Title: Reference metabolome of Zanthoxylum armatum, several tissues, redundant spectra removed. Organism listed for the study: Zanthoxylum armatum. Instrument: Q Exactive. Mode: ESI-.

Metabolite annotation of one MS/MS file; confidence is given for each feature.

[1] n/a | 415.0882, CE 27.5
10-100% | 123.0452 [C7H7O2-], 371.0981 [C16H19O10-], 149.0244 [C8H5O3-], 167.0349 [C8H7O4-], 105.0346 [C7H5O-]
0-10% | 79.0553 [C6H7-], 372.1011, 85.0295 [C4H5O2-], 59.0138 [C2H3O2-], 81.0345 [C5H5O-], 161.0242 [C9H5O3-], 61.9884, 191.0556, 73.0294, 96.9602, 71.0138, 124.0484, 135.0452, 122.0374, 121.0297, 150.0276, 179.0348
Best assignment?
C17H19O12-; most likely C17H20O12 as [M-H]-. No structure assigned. (p = 0.99)

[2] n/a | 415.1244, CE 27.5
10-100% | 263.0559 [C13H11O6-], 383.0983 [C17H19O10-], 235.0608 [C12H11O5-], 137.0244 [C7H5O3-], 415.1287 [precursor], 235.0252 [C11H7O6-], 295.0824 [C14H15O7-], 83.0139 [C4H3O2-], 85.0295 [C4H5O2-], 59.0138 [C2H3O2-], 293.0664 [C14H13O7-], 211.0973 [C11H15O4-], 93.0346 [C6H5O-], 119.0503 [C8H7O-], 206.0218 [C10H6O5-•], 151.0403 [C8H7O3-], 196.0741 [C10H12O4-•], 167.0349 [C8H7O4-], 193.0506 [C10H9O4-]
0-10% | 265.0353 [C12H9O7-], 295.0457 [C13H11O8-], 220.0378
What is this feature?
C18H23O11-; most likely C18H24O11 as [M-H]-. No structure assigned. (p = 0.93)

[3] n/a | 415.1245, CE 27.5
10-100% | 415.1233 [precursor], 151.0036, 125.0244 [C6H5O3-], 85.0295 [C4H5O2-], 59.0138 [C2H3O2-], 165.0403 [C5H9O6-], 169.0141 [C7H5O5-], 83.0138 [C4H3O2-], 107.0139, 57.0345 [C3H5O-], 191.0199 [C6H7O7-]
0-10% | 223.1339 [C13H19O3-], 71.0139 [C3H3O2-], 65.0033 [C4HO-], 175.0036, 75.0087 [C2H3O3-], 193.0139 [C9H5O5-], 147.0300 [C5H7O5-], 129.0193 [C5H5O4-], 267.1241 [C14H19O5-], 89.0246 [C3H5O3-], 113.0245 [C5H5O3-]
Identity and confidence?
C18H23O11-; most likely C18H24O11 as [M-H]-. No structure assigned. (p = 0.95)

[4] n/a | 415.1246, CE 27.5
10-100% | 59.0138 [C2H3O2-], 151.0401 [C8H7O3-], 85.0295 [C4H5O2-]
0-10% | 191.0197 [C6H7O7-], 223.1336, 71.0139, 329.0900, 96.9603, 147.0303, 61.9884, 78.9189, 121.0297, 167.0349, 209.0303, 57.0345, 73.0297, 87.0089, 165.0409, 191.0565, 89.0246, 123.0455, 129.0196
What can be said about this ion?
The ion is C18H23O11-. (p = 1.00)

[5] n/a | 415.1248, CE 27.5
10-100% | 263.0559 [C13H11O6-], 383.0982 [C17H19O10-], 235.0611 [C12H11O5-], 235.0247 [C11H7O6-], 137.0246 [C7H5O3-], 83.0138 [C4H3O2-], 295.0456, 295.0822 [C14H15O7-], 59.0138 [C2H3O2-], 265.0351 [C12H9O7-], 119.0503 [C8H7O-], 293.0670 [C14H13O7-], 206.0223 [C10H6O5-•], 107.0137, 167.0345 [C8H7O4-], 85.0295 [C4H5O2-], 151.0400 [C8H7O3-], 211.0978 [C11H15O4-]
0-10% | 193.0506 [C10H9O4-], 220.0380, 149.0606 [C9H9O2-], 355.0664
Which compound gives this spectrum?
C18H23O11-; most likely C18H24O11 as [M-H]-. No structure assigned. (p = 0.93)

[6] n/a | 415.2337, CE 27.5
10-100% | 59.0138 [C2H3O2-], 211.0610 [C10H11O5-], 181.0142 [C8H5O5-]
0-10% | 71.0138 [C3H3O2-], 89.0244 [C3H5O3-], 196.0376, 101.0244 [C4H5O3-], 195.0298 [C9H7O5-], 153.0193 [C7H5O4-], 85.0295 [C4H5O2-], 113.0245 [C5H5O3-], 73.0295, 167.0351, 119.0351, 223.1330, 152.0483, 165.0406, 267.1244, 83.0140, 149.0455, 400.1005, 182.0189
What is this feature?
C21H35O8-; most likely C21H36O8 as [M-H]-. No structure assigned. (p = 0.91)

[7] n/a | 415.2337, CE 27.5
10-100% | 59.0138 [C2H3O2-]
0-10% | 85.0295 [C4H5O2-], 71.0138 [C3H3O2-], 165.0403 [C5H9O6-], 223.1339 [C13H19O3-], 101.0244, 89.0244, 75.0087, 191.0199, 267.1236, 113.0244, 147.0301, 161.0450, 211.0606, 373.2235, 73.0295, 57.0344, 129.0192, 87.0088, 181.0143, 60.0172, 119.0351
Which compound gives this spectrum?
C21H35O8-; most likely C21H36O8 as [M-H]-. No structure assigned. (p = 0.94)

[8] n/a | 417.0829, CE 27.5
10-100% | 85.0295 [C4H5O2-], 121.0296 [C7H5O2-], 129.0195 [C5H5O4-], 59.0139 [C2H3O2-], 251.0559 [C12H11O6-], 111.0089 [C5H3O3-], 125.0244 [C6H5O3-], 57.0345 [C3H5O-], 189.0556 [C11H9O3-]
0-10% | 71.0138 [C3H3O2-], 133.0662 [C9H9O-], 173.0095 [C6H5O6-], 83.0139 [C4H3O2-], 161.0607 [C10H9O2-], 72.9930 [C2HO3-], 61.9883, 135.0453 [C8H7O2-], 87.0088, 295.0465, 101.0247, 309.2074, 373.2065
What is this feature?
C20H17O10-; most likely C20H18O10 as [M-H]-. No structure assigned. (p = 0.99)

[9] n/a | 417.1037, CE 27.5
10-100% | 297.0614 [C13H13O8-], 417.1037 [precursor], 279.0510 [C13H11O7-], 249.0401 [C12H9O6-], 267.0510 [C12H11O7-], 209.0454 [C10H9O5-], 251.0559 [C12H11O6-], 309.0615 [C14H13O8-], 221.0455 [C11H9O5-], 167.0350 [C8H7O4-], 237.0401, 83.0138 [C4H3O2-], 399.0942 [C17H19O11-], 123.0453 [C7H7O2-], 327.0723 [C14H15O9-], 125.0244 [C6H5O3-], 193.0502 [C10H9O4-], 151.0398 [C8H7O3-], 177.0559 [C10H9O3-], 207.0291, 135.0453 [C8H7O2-], 369.0844 [C16H17O10-]
Best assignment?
C17H21O12-; most likely C17H22O12 as [M-H]-. No structure assigned. (p = 0.99)

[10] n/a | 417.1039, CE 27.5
10-100% | 417.1038 [precursor], 297.0616 [C13H13O8-], 279.0509 [C13H11O7-], 168.0066 [C7H4O5-•], 249.0405 [C12H9O6-], 125.0246 [C6H5O3-], 251.0561 [C12H11O6-], 267.0512 [C12H11O7-], 124.0168 [C6H4O3-•], 167.0349 [C8H7O4-], 309.0610, 149.9957, 221.0455 [C11H9O5-], 209.0457 [C10H9O5-]
0-10% | 399.0917, 237.0402 [C11H9O6-], 123.0452 [C7H7O2-], 193.0504 [C10H9O4-], 83.0138 [C4H3O2-], 207.0300 [C10H7O5-], 151.0399 [C8H7O3-], 327.0719 [C14H15O9-]
Which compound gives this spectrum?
The ion is C17H21O12-. (p = 1.00)

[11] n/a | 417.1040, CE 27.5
10-100% | 417.1039 [precursor], 297.0616 [C13H13O8-], 279.0511 [C13H11O7-], 249.0405 [C12H9O6-], 267.0510 [C12H11O7-], 221.0459 [C11H9O5-], 251.0563 [C12H11O6-], 309.0618 [C14H13O8-], 59.0138 [C2H3O2-], 209.0455 [C10H9O5-], 167.0349 [C8H7O4-], 237.0406 [C11H9O6-], 83.0138 [C4H3O2-], 193.0504 [C10H9O4-], 123.0452 [C7H7O2-], 327.0716, 399.0934 [C17H19O11-]
0-10% | 207.0296 [C10H7O5-], 111.0088 [C5H3O3-], 179.0350 [C9H7O4-], 151.0400 [C8H7O3-], 139.0404 [C7H7O3-]
What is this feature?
C17H21O12-; most likely C17H22O12 as [M-H]-. No structure assigned. (p = 0.99)

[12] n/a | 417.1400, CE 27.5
10-100% | 89.0244 [C3H5O3-], 149.0455 [C5H9O5-], 59.0138 [C2H3O2-], 71.0138 [C3H3O2-], 101.0244 [C4H5O3-], 99.0088 [C4H3O3-], 191.0560 [C7H11O6-], 73.0294 [C3H5O2-], 131.0349 [C5H7O4-]
0-10% | 221.0667 [C8H13O7-], 113.0245 [C5H5O3-], 85.0295 [C4H5O2-], 311.0986 [C11H19O10-], 161.0455 [C6H9O5-], 125.0244 [C6H5O3-], 251.0761, 293.0871, 72.9930, 119.0349, 143.0350, 58.0058, 61.9882
Which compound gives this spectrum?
C18H25O11-; most likely C18H26O11 as [M-H]-. No structure assigned. (p = 0.99).
Ranked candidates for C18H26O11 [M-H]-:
OCC1(O)COC(OCC2OC(OCc3ccc(O)cc3)C(O)C(O)C2O)C1O: 0.49
OCC1(O)COC(OCC2OC(OCc3ccccc3O)C(O)C(O)C2O)C1O (in silico): 0.03
other: 0.48

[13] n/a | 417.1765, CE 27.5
10-100% | 59.0138 [C2H3O2-], 71.0138 [C3H3O2-], 357.1549, 89.0244 [C3H5O3-], 161.0453 [C6H9O5-], 85.0294 [C4H5O2-], 101.0244 [C4H5O3-], 61.9882, 113.0246 [C5H5O3-], 381.1751, 119.0349 [C4H7O4-], 191.0557 [C7H11O6-]
0-10% | 73.0294 [C3H5O2-], 331.1764 [C16H27O7-], 373.1858, 149.0453 [C5H9O5-], 177.0918 [C11H13O2-], 179.0559 [C6H11O6-], 313.1655 [C16H25O6-], 125.0245, 83.0138, 99.0086
Identity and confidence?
The ion is C19H29O10-. (p = 1.00)

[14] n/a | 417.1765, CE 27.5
10-100% | 59.0138 [C2H3O2-], 357.1553 [C17H25O8-], 71.0138 [C3H3O2-], 89.0244 [C3H5O3-], 161.0455 [C6H9O5-], 101.0244 [C4H5O3-], 113.0245 [C5H5O3-], 119.0349 [C4H7O4-]
0-10% | 85.0295 [C4H5O2-], 179.0560 [C6H11O6-], 177.0919 [C11H13O2-], 73.0294 [C3H5O2-], 417.1780 [precursor], 143.0347, 358.1583, 99.0089, 149.0460, 191.0567, 61.9882, 95.0140, 83.0139, 72.9932
What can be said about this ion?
The ion is C19H29O10-. (p = 1.00)

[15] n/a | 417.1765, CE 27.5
10-100% | 59.0138 [C2H3O2-], 161.0455 [C6H9O5-], 71.0138 [C3H3O2-], 139.0765 [C8H11O2-], 101.0244 [C4H5O3-], 357.1552 [C17H25O8-], 85.0295 [C4H5O2-], 113.0245 [C5H5O3-], 73.0295 [C3H5O2-], 61.9883, 121.0295 [C7H5O2-]
0-10% | 99.0087 [C4H3O3-], 195.1027 [C11H15O3-], 159.0298 [C6H7O5-], 89.0245 [C3H5O3-], 83.0138 [C4H3O2-], 143.0349 [C6H7O4-], 417.1754 [precursor], 358.1598, 111.0813, 95.0139, 129.0192
Annotation?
The ion is C19H29O10-. (p = 1.00)

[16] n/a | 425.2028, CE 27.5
10-100% | 59.0138 [C2H3O2-], 365.1816 [C16H29O9-], 71.0138 [C3H3O2-], 89.0244 [C3H5O3-], 101.0244 [C4H5O3-], 161.0457 [C6H9O5-], 113.0245 [C5H5O3-], 119.0349 [C4H7O4-], 85.0294 [C4H5O2-], 179.0566 [C6H11O6-], 61.9883
0-10% | 73.0294 [C3H5O2-], 366.1864, 97.0658 [C6H9O-], 407.0762, 83.0138 [C4H3O2-], 143.0346 [C6H7O4-], 203.1283, 277.1289, 131.0351 [C5H7O4-], 87.0450 [C4H7O2-], 221.0665
Best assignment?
The ion is C18H33O11-. (p = 1.00)

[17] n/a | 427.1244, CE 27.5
10-100% | 223.0613 [C11H11O5-], 149.0244 [C8H5O3-], 164.0480 [C9H8O3-•], 59.0138 [C2H3O2-], 221.0667 [C8H13O7-], 323.1134 [C16H19O7-], 99.0452 [C5H7O2-], 205.0506 [C11H9O4-], 179.0715 [C10H11O3-], 179.1077 [C11H15O2-], 190.0273 [C10H6O4-•], 121.0296 [C7H5O2-]
0-10% | 179.0559 [C6H11O6-], 81.0346 [C5H5O-], 367.1034 [C17H19O9-], 305.1027, 161.0459 [C6H9O5-], 224.0644, 147.0451 [C9H7O2-], 223.0974 [C12H15O4-], 75.0088 [C2H3O3-], 385.1139 [C17H21O10-]
What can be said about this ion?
C19H23O11-; most likely C19H24O11 as [M-H]-. No structure assigned. (p = 0.95)

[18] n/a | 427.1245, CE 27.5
10-100% | 223.0612 [C11H11O5-], 149.0244 [C8H5O3-], 164.0479 [C9H8O3-•], 135.0453 [C8H7O2-], 179.0350 [C9H7O4-], 121.0297 [C7H5O2-], 59.0138 [C2H3O2-]
0-10% | 147.0453 [C9H7O2-], 224.0647, 221.0666 [C8H13O7-], 119.0500 [C8H7O-], 427.1192, 71.0138 [C3H3O2-], 89.0243, 163.0397, 179.0711, 113.0245, 85.0295, 96.9602, 61.9883, 161.0244, 161.0456
Annotation?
C19H23O11-; most likely C19H24O11 as [M-H]-. No structure assigned. (p = 0.98)

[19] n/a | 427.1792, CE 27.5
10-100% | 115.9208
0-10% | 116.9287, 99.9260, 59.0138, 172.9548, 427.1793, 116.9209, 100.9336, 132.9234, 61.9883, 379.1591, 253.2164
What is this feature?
Unknown.

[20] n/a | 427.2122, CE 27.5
10-100% | 151.0400 [C8H7O3-], 136.0166 [C7H4O3-•], 159.0452 [C10H7O2-], 427.2123 [precursor], 173.0608 [C11H9O2-], 340.1315 [C20H20O5-•], 123.0089, 409.2015
0-10% | 325.1080 [C19H17O5-], 358.1411, 174.0682, 295.0969, 121.0300 [C7H5O2-], 279.0663, 280.0733, 172.0528, 61.9883, 161.0608 [C10H9O2-], 108.0216, 177.0557 [C10H9O3-], 109.0294, 294.0893
Identity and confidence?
C25H31O6-; most likely C25H32O6 as [M-H]-. No structure assigned. (p = 0.99)

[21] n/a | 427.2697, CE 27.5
10-100% | 59.0138 [C2H3O2-], 293.2122 [C18H29O3-]
0-10% | 311.2236, 91.0399, 61.9881, 275.2008, 294.2156, 116.9291
Which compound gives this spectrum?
The ion is C23H39O7-. (p = 1.00)

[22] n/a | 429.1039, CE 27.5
10-100% | 85.0296 [C4H5O2-], 129.0196 [C5H5O4-], 111.0089 [C5H3O3-], 205.0353 [C7H9O7-], 57.0346 [C3H5O-], 223.0445
0-10% | 149.0243 [C8H5O3-], 83.0140 [C4H3O2-], 61.9883, 101.0246 [C4H5O3-], 71.0137 [C3H3O2-], 164.0482, 193.0509 [C10H9O4-], 55.0188, 223.0622, 59.0138, 73.0296, 121.0294, 152.0117, 86.0330, 208.0379, 134.0370
Best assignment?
C18H21O12-; most likely C18H22O12 as [M-H]-. No structure assigned. Class: Organooxygen compounds. (p = 0.98).
Ranked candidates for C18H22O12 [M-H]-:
COc1cc(C=CC(=O)OC(C(=O)O)C(O)C(OC)C(O)C(=O)O)cc(OC)c1O (in silico): 0.19
other: 0.81

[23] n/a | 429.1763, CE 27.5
10-100% | 59.0138 [C2H3O2-], 179.0560 [C6H11O6-], 223.1337 [C13H19O3-], 267.1236 [C14H19O5-], 429.1743 [precursor], 75.0086 [C2H3O3-], 71.0138 [C3H3O2-]
0-10% | 89.0244 [C3H5O3-], 101.0244 [C4H5O3-], 339.1439, 85.0294 [C4H5O2-], 161.0458 [C6H9O5-], 73.0295 [C3H5O2-], 113.0244 [C5H5O3-], 181.0500, 187.1132 [C13H15O-], 143.0350 [C6H7O4-], 87.0088 [C3H3O3-], 57.0345 [C3H5O-], 161.0969, 249.1130, 99.0088
What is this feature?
C20H29O10-; most likely C20H30O10 as [M-H]-. No structure assigned. (p = 0.95)

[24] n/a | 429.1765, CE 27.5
10-100% | 429.1759 [precursor], 59.0138 [C2H3O2-], 179.0562 [C6H11O6-], 75.0088 [C2H3O3-], 182.0459, 223.1339 [C13H19O3-], 161.0456 [C6H9O5-], 267.1241 [C14H19O5-], 143.0351 [C6H7O4-], 71.0139 [C3H3O2-], 73.0294 [C3H5O2-]
0-10% | 72.9931 [C2HO3-], 99.0452 [C5H7O2-], 61.9884, 81.0347 [C5H5O-], 309.0979 [C15H17O7-], 85.0296 [C4H5O2-], 87.0087 [C3H3O3-], 71.0501 [C4H7O-], 99.0087 [C4H3O3-], 235.0607, 89.0245 [C3H5O3-]
Which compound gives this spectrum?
The ion is C20H29O10-. (p = 0.99)

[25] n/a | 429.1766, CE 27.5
10-100% | 164.0843 [C10H12O2-•], 59.0138 [C2H3O2-], 165.0921 [C10H13O2-], 369.1549, 149.0609 [C9H9O2-], 387.1656, 71.0139 [C3H3O2-]
0-10% | 85.0296 [C4H5O2-], 179.0713 [C10H11O3-], 225.1131 [C12H17O4-], 101.0242 [C4H5O3-], 151.0766 [C9H11O2-], 113.0245 [C5H5O3-], 73.0295 [C3H5O2-], 210.0903, 370.1599, 207.1024, 89.0245, 195.0668, 83.0138, 164.0472, 161.0457
What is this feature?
The ion is C20H29O10-. (p = 0.97)
